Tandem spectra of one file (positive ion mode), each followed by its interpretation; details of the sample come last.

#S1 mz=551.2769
57.0707 5.0 = C4H9+
71.0862 4.5 = C5H11+
95.0859 4.2 = C7H11+
98.9846 100.0 = H4O4P+
135.0804 9.5 = C9H11O+
155.0467 20.2 = C4H12O4P+
161.0960 16.5 = C11H13O+
173.0961 8.9 = C12H13O+
191.1066 81.3 = C12H15O2+
211.1094 9.8 = C8H20O4P+
Call: Composition C29H44O8P+; not identified further. Confidence 0.91. It comes off at 8.1 min.

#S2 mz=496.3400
86.0969 6.9 = C5H12N+
104.1074 84.9 = C5H14NO+
184.0733 100.0 = C5H15NO4P+
478.3291 10.3 = C24H49NO6P+
496.3398 34.9 = C24H51NO7P+ precursor
Call: Fragments are those of a lysophosphatidylcholine. Mass fits LPC 16:0, C24H50NO7P, as [M+H]+. It comes off at 8.4 min.

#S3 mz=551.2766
57.0707 5.7 = C4H9+
71.0862 4.2 = C5H11+
95.0860 4.6 = C7H11+
98.9846 100.0 = H4O4P+
135.0805 9.0 = C9H11O+
155.0467 21.8 = C4H12O4P+
161.0960 17.7 = C11H13O+
173.0960 8.5 = C12H13O+
191.1066 73.9 = C12H15O2+
211.1094 10.1 = C8H20O4P+
Call: Composition C29H44O8P+; not identified further. Confidence 0.91. It comes off at 8.1 min.

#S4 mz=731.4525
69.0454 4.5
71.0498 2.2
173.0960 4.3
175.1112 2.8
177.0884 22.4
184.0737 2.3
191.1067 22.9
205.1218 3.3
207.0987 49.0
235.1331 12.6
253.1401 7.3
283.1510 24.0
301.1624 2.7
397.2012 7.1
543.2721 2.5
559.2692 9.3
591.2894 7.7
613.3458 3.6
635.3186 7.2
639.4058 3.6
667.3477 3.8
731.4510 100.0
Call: No annotation. It comes off at 8.3 min.

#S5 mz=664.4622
57.0707 36.8 = C4H9+
87.0446 24.3 = C4H7O2+
89.0602 100.0 = C4H9O2+
121.0649 12.3 = C8H9O+
131.0702 9.6 = C6H11O3+
133.0860 94.8 = C6H13O3+
147.0805 8.3 = C10H11O+
165.0911 19.9 = C10H13O2+
175.0967 8.0 = C8H15O4+
177.1122 33.4 = C8H17O4+
191.1066 6.9 = C12H15O2+
209.1178 6.5 = C12H17O3+
211.1324 4.4 = C12H19O3+
221.1380 6.5 = C10H21O5+
233.1901 26.5
259.2058 4.2
277.2162 54.1 = C18H29O2+
321.2422 12.4 = C20H33O3+
496.2697 8.3
535.3118 5.5
552.3302 4.9
608.3977 4.7
647.4369 15.7 = C34H63O11+
664.4619 14.8 = C34H66NO11+ precursor
Call: Level 3: related to the [M+NH4]+ ion of Nonoxynol-9, CCCCCCCCCc1ccc(OCCOCCOCCOCCOCCOCCOCCOCCOCCO)cc1, with +CH2O (+30.0106 Da). 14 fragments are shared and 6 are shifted. That gives C34H62O11 ([M+NH4]+). The formula is firmer than the structure. It comes off at 8.2 min.

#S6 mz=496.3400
86.0970 6.2 = C5H12N+
104.1074 81.0 = C5H14NO+
184.0733 100.0 = C5H15NO4P+
478.3298 11.2 = C24H49NO6P+
496.3395 34.6 = C24H51NO7P+ precursor
Call: LPC 16:0, C24H50NO7P, [M+H]+; lysophosphatidylcholine by its class-specific fragments. Branching and the place of the chain on the backbone are not determined. It comes off at 8.4 min.

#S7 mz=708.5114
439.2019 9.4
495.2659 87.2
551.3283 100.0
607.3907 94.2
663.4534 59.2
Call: Unknown. It comes off at 8.3 min.

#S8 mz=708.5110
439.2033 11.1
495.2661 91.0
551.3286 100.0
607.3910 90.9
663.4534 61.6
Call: No confident match or formula. It comes off at 8.0 min.

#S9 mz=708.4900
57.0706 21.9 = C4H9+
87.0444 13.0 = C4H7O2+
89.0602 53.4 = C4H9O2+
121.0650 6.3 = C8H9O+
131.0703 4.5 = C6H11O3+
133.0859 47.9 = C6H13O3+
147.0807 4.2 = C10H11O+
165.0910 6.4 = C10H13O2+
175.0968 4.7 = C8H15O4+
177.1119 16.2 = C8H17O4+
209.1168 4.4 = C12H17O3+
233.1896 11.5 = C16H25O+
277.2163 26.9 = C18H29O2+
321.2426 4.7 = C20H33O3+
439.2021 13.2
495.2661 90.1
551.3281 100.0
607.3906 89.0
663.4537 55.6
708.4908 8.7 = C36H70NO12+ precursor
Call: Composition C36H70NO12+; not identified further. Class: Benzene and substituted derivatives. Confidence 0.93. It comes off at 8.1 min.

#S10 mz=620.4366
57.0707 34.4 = C4H9+
87.0445 20.4 = C4H7O2+
89.0602 100.0 = C4H9O2+
121.0651 16.6 = C8H9O+
131.0705 12.1 = C6H11O3+
133.0860 97.2 = C6H13O3+
147.0805 11.1 = C10H11O+
165.0910 24.3 = C10H13O2+
175.0965 6.1 = C8H15O4+
177.0887 4.2
177.1123 35.6 = C8H17O4+
191.1070 6.2 = C12H15O2+
209.1176 11.5 = C12H17O3+
221.1386 7.9 = C10H21O5+
233.1903 25.8 = C16H25O+
235.1329 5.7
259.2061 6.0 = C18H27O+
277.1862 4.0
277.2162 52.5 = C18H29O2+
321.2421 11.4 = C20H33O3+
491.2855 7.3 = C24H43O10+
603.4111 23.0 = C32H59O10+
620.4372 17.7 = C32H62NO10+ precursor
Call: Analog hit: Nonoxynol-9 | CCCCCCCCCc1ccc(OCCOCCOCCOCCOCCOCCOCCOCCOCCO)cc1 | [M+NH4]+ | delta -14.0157 | -CH2. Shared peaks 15, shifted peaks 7. That gives C32H58O10 ([M+NH4]+). Probably one CH2 fewer (demethylated form or lower homolog); the site is not known. The formula is firmer than the structure. It comes off at 8.2 min.

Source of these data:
Species: Silybum marianum
Instrument: Orbitrap Fusion
Material: leaf
Setting: botanical garden, adult live plants
Study: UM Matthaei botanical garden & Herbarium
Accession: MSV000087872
